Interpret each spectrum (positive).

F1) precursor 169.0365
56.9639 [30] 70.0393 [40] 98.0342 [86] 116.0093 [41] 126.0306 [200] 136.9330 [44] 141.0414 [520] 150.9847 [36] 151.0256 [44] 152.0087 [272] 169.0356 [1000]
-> [M+H]+ of Uric acid (C5H4N4O3); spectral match. O=c1[nH]c(=O)c2[nH]c(=O)[nH]c2[nH]1. Retention time: 2.4 min.
Assigned peaks: 98.0342 = C3H4N3O+ (C2HNO2 lost); 126.0306 = C4H4N3O2+ (HNCO lost); 141.0414 = C4H5N4O2+ (CO lost); 151.0256 = C5H3N4O2+ (H2O lost); 169.0356 = precursor

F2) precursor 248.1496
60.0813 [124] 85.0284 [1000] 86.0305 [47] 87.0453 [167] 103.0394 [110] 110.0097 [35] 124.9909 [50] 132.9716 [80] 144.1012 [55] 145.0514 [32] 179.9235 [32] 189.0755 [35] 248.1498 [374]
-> Lipid: CAR 4:0;O (C11H21NO5, [M+H]+). Retention time: 2.4 min.
Assigned peaks: 60.0813 = C3H10N+ (C8H12O5 lost); 85.0284 = C4H5O2+ (C7H17NO3 lost); 103.0394 = C4H7O3+ (C7H15NO2 lost); 144.1012 = C7H14NO2+ (C4H8O3 lost); 248.1498 = precursor

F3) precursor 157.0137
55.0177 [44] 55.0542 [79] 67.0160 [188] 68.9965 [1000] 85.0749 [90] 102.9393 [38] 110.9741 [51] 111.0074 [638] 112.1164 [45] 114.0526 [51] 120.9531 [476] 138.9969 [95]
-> Ion formula C6H5O5+; adduct and structure open. This ion alone may not settle the call. Retention time: 2.4 min.
Assigned peaks: 55.0177 = C3H3O+ (C3H2O4 lost); 68.9965 = C3HO2+ (C3H4O3 lost); 111.0074 = C5H3O3+ (CH2O2 lost)

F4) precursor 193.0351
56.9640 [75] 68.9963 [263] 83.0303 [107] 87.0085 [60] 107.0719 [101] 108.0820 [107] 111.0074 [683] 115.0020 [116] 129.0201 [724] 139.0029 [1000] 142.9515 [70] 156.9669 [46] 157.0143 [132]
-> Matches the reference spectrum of Citric acid. Formula C6H8O7, ion [M+H]+, structure O=C(O)CC(O)(CC(=O)O)C(=O)O. Retention time: 2.5 min.
Assigned peaks: 68.9963 = C3HO2+ (C3H8O5 lost); 87.0085 = C3H3O3+ (C3H6O4 lost); 111.0074 = C5H3O3+ (CH6O4 lost); 115.0020 = C4H3O4+ (C2H6O3 lost); 157.0143 = C6H5O5+ (2 H2O lost)

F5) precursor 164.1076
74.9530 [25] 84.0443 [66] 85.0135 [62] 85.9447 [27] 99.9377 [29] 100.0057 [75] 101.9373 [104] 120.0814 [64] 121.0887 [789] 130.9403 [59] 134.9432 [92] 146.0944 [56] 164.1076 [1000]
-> C10H14NO+; most likely C10H13NO as [M+H]+. No structure assigned. Retention time: 2.5 min.
Assigned peaks: 84.0443 = C4H6NO+ (C6H8 lost); 120.0814 = C8H10N+ (C2H4O lost); 121.0887 = C8H11N+•; 164.1076 = precursor
Candidates for C10H13NO [M+H]+, with the chance of each: CC(=O)c1cc(C(C)C)ccn1 (0.06); 2,6-diethylpyridine-4-carbaldehyde, CCc1cc(C=O)cc(CC)n1 (0.06); other (0.88)

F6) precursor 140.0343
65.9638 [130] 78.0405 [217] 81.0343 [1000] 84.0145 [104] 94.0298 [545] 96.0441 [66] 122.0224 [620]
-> C6H6NO3+; most likely C6H5NO3 as [M+H]+. No structure assigned. Retention time: 2.5 min.
Assigned peaks: 81.0343 = C5H5O+ (CHNO2 lost); 94.0298 = C5H4NO+ (CH2O2 lost); 96.0441 = C5H6NO+ (CO2 lost)
Candidates for C6H5NO3 [M+H]+, with the chance of each: 2-oxo-1H-pyridine-3-carboxylic acid, O=C(O)c1ccc[nH]c1=O (0.28); 2-nitrophenol, O=[N+]([O-])c1ccccc1O (0.03); other (0.69)

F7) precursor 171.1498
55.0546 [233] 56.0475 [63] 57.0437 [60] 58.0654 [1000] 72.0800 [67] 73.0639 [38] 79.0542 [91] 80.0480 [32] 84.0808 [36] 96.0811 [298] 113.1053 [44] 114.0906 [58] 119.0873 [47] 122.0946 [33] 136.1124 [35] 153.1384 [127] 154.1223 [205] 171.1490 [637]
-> C9H19N2O+; most likely C9H18N2O as [M+H]+. No structure assigned. Retention time: 2.5 min.
Assigned peaks: 55.0546 = C4H7+ (C5H12N2O lost); 57.0437 = C2H5N2+ (C7H14O lost); 58.0654 = C3H8N+ (C6H11NO lost); 72.0800 = C4H10N+ (C5H9NO lost); 79.0542 = C6H7+ (C3H12N2O lost); 96.0811 = C6H10N+ (C3H9NO lost); 114.0906 = C6H12NO+ (C3H7N lost); 153.1384 = C9H17N2+ (H2O lost); 154.1223 = C9H16NO+ (NH3 lost); 171.1490 = precursor
Candidates for C9H18N2O [M+H]+, with the chance of each: CC1(C)CC(=NO)CC(C)(C)N1 (0.38); other (0.62)

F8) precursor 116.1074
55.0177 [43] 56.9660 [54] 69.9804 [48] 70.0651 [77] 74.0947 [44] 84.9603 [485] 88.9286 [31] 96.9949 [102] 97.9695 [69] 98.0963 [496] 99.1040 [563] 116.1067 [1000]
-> Ion formula C6H14NO+; adduct and structure open. Retention time: 2.5 min.
Assigned peaks: 55.0177 = C3H3O+ (C3H11N lost); 70.0651 = C4H8N+ (C2H6O lost); 98.0963 = C6H12N+ (H2O lost); 116.1067 = precursor

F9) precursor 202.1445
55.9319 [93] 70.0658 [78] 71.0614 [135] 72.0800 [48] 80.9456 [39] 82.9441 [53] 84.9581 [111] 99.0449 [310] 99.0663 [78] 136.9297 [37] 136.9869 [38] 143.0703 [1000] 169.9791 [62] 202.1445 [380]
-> Ion formula C10H20NO3+; adduct and structure open. Retention time: 2.6 min.
Assigned peaks: 70.0658 = C4H8N+ (C6H12O3 lost); 72.0800 = C4H10N+ (C6H10O3 lost); 99.0449 = C5H7O2+ (C5H13NO lost); 143.0703 = C7H11O3+ (C3H9N lost); 202.1445 = precursor

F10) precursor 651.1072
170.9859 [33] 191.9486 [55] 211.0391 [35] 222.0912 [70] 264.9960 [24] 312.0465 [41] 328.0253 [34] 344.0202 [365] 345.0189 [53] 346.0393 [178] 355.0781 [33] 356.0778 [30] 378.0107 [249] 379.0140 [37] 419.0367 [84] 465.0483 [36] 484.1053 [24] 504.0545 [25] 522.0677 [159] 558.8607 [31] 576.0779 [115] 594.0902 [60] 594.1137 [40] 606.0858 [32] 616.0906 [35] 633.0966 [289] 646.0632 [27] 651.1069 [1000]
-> Level 4: C22H26ClF3N2O15 | [M+H]+. Retention time: 2.9 min.
Assigned peaks: 222.0912 = C15H12NO+; 606.0858 = C21H24ClF3NO14+ (CH3NO lost); 616.0906 = C22H25ClF2NO15+ (H2FN lost); 633.0966 = C22H25ClF3N2O14+ (H2O lost); 651.1069 = precursor

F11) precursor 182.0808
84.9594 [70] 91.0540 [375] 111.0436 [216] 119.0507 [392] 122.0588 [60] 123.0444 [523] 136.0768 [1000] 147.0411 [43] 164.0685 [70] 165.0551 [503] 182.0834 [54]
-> C9H11NO3, seen as [M+H]+. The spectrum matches Tyrosine, c1cc(O)ccc1CC(N)C(=O)O (MSI level 2). Retention time: 2.9 min.
Assigned peaks: 91.0540 = C7H7+ (C2H5NO3 lost); 123.0444 = C7H7O2+ (C2H5NO lost); 136.0768 = C8H10NO+ (CH2O2 lost); 165.0551 = C9H9O3+ (NH3 lost); 182.0834 = precursor

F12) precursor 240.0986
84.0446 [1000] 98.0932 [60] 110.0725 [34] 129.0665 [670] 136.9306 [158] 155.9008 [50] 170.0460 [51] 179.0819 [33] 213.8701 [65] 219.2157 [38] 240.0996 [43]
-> Ion formula C10H14N3O4+; adduct and structure open. Retention time: 3.0 min.
Assigned peaks: 84.0446 = C4H6NO+ (C6H8N2O3 lost); 129.0665 = C5H9N2O2+ (C5H5NO2 lost); 170.0460 = C7H8NO4+ (C3H6N2 lost); 240.0996 = precursor

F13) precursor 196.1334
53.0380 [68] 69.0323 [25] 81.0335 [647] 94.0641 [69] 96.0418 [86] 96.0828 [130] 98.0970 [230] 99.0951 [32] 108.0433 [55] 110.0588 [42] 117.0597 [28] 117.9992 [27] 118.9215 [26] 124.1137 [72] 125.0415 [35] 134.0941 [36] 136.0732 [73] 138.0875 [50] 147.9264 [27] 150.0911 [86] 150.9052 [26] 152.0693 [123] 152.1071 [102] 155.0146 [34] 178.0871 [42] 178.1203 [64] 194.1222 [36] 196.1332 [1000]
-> Ion formula C11H18NO2+; adduct and structure open. Retention time: 3.2 min.
Assigned peaks: 53.0380 = C4H5+ (C7H13NO2 lost); 81.0335 = C5H5O+ (C6H13NO lost); 98.0970 = C6H12N+ (C5H6O2 lost); 150.0911 = C9H12NO+ (C2H6O lost); 152.1071 = C9H14NO+ (C2H4O lost); 196.1332 = precursor

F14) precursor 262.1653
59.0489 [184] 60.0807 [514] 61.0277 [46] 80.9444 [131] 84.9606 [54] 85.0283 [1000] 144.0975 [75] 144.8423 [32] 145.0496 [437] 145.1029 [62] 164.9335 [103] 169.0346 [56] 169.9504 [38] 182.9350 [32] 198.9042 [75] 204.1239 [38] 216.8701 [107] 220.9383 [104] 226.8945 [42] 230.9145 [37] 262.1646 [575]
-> acylcarnitine; CAR 5:0;O; C12H23NO5; [M+H]+. Retention time: 3.4 min.
Assigned peaks: 59.0489 = C3H7O+; 60.0807 = C3H10N+; 61.0277 = C2H5O2+; 85.0283 = C4H5O2+ (C8H19NO3 lost); 145.0496 = C6H9O4+ (C6H15NO lost); 262.1646 = precursor

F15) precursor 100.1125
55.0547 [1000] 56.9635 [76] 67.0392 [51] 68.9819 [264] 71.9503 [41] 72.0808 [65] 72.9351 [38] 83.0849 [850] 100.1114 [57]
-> Ion formula C6H14N+; adduct and structure open. Retention time: 3.5 min.
Assigned peaks: 55.0547 = C4H7+ (C2H7N lost); 72.0808 = C4H10N+ (C2H4 lost); 83.0849 = C6H11+ (NH3 lost); 100.1114 = precursor

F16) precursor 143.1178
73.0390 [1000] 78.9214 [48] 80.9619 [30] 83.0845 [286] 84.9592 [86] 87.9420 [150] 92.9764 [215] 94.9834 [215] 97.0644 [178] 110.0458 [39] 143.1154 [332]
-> Ion formula C7H15N2O+; adduct and structure open. Retention time: 4.3 min.
Assigned peaks: 73.0390 = C2H5N2O+ (C5H10 lost); 97.0644 = C6H9O+ (CH6N2 lost)

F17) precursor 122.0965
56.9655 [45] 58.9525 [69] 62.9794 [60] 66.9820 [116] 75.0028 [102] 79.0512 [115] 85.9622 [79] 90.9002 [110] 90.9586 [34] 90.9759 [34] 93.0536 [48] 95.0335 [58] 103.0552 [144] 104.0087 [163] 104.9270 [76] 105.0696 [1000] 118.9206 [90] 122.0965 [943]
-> Ion formula C8H12N+; adduct and structure open. Retention time: 4.5 min.
Assigned peaks: 105.0696 = C8H9+ (NH3 lost); 122.0965 = precursor

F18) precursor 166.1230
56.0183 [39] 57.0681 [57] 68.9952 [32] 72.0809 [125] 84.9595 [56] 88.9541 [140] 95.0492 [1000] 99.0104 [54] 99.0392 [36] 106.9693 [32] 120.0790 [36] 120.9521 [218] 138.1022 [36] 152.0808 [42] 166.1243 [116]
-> Ion formula C10H16NO+; adduct and structure open. Retention time: 4.9 min.
Assigned peaks: 72.0809 = C4H10N+ (C6H6O lost); 95.0492 = C6H7O+ (C4H9N lost); 166.1243 = precursor

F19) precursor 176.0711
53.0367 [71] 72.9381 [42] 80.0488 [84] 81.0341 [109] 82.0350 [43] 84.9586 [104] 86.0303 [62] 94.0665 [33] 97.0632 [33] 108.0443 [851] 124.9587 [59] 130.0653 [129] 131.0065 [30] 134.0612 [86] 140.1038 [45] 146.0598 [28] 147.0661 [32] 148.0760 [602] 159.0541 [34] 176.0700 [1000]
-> C10H10NO2+; most likely C10H9NO2 as [M+H]+. No structure assigned. Retention time: 5.1 min.
Assigned peaks: 80.0488 = C5H6N+ (C5H4O2 lost); 81.0341 = C5H5O+ (C5H5NO lost); 108.0443 = C6H6NO+ (C4H4O lost); 130.0653 = C9H8N+ (CH2O2 lost); 134.0612 = C8H8NO+ (C2H2O lost); 148.0760 = C9H10NO+ (CO lost); 176.0700 = precursor

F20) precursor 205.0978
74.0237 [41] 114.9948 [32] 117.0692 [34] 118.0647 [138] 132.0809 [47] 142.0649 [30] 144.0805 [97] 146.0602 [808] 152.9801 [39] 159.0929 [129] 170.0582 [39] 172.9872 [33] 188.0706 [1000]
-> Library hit: Tryptophan; C11H12N2O2; [M+H]+; c1cccc2[nH]cc(CC(N)C(=O)O)c12. Could also be O=C(O)CNCc1c[nH]c2ccccc12. Retention time: 5.5 min.
Assigned peaks: 74.0237 = C2H4NO2+ (C9H9N lost); 117.0692 = C9H9+ (C2H4N2O2 lost); 118.0647 = C8H8N+ (C3H5NO2 lost); 132.0809 = C9H10N+ (C2H3NO2 lost); 142.0649 = C10H8N+ (CH5NO2 lost); 144.0805 = C10H10N+ (CH3NO2 lost); 146.0602 = C9H8NO+ (C2H5NO lost); 159.0929 = C10H11N2+ (CH2O2 lost); 188.0706 = C11H10NO2+ (NH3 lost)

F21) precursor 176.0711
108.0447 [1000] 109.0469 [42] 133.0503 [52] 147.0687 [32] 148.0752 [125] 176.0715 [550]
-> C10H10NO2+; most likely C10H9NO2 as [M+H]+. No structure assigned. Retention time: 5.7 min.
Assigned peaks: 108.0447 = C6H6NO+ (C4H4O lost); 148.0752 = C9H10NO+ (CO lost); 176.0715 = precursor
Candidates for C10H9NO2 [M+H]+, with the chance of each: Oc1ccc(Cc2ccco2)nc1 (in silico) (0.17); other (0.83)

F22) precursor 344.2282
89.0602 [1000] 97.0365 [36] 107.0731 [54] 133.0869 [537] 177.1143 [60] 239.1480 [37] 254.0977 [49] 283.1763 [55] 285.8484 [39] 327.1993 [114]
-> [M+NH4]+ of C14H30O8: heptaethylene glycol, OCCOCCOCCOCCOCCOCCOCCO. Retention time: 7.0 min.
Assigned peaks: 89.0602 = C4H9O2+ (*CCOCCO); 133.0869 = C6H13O3+ (*CCOCCOCCO); 283.1763 = C12H27O7+ (*OCCOCCOCCOCCOCCOCCO)
Candidates for C14H30O8 [M+NH4]+, with the chance of each: heptaethylene glycol, OCCOCCOCCOCCOCCOCCOCCO (0.94); other (0.06)

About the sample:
Organism or sample type: Mus musculus
Instrument: 6545 Q-TOF LC/MS
Preparation in this study: BALF extracted with chloroform-methanol-water (1:3:1); LC-MS/MS on Agilent 6545 Q-TOF, Poroshell 120 SB-C18 column (2.1x100 mm, 2.7 um), positive mode.
Latitude and longitude as deposited: 40.00 N, 83.02 W
Treatment: LPS ARDS plus IL10 engineered EVs
Extract: chloroform-methanol-water (1:3:1)
Health: ARDS model
Material: bronchoalveolar lavage fluid
Project: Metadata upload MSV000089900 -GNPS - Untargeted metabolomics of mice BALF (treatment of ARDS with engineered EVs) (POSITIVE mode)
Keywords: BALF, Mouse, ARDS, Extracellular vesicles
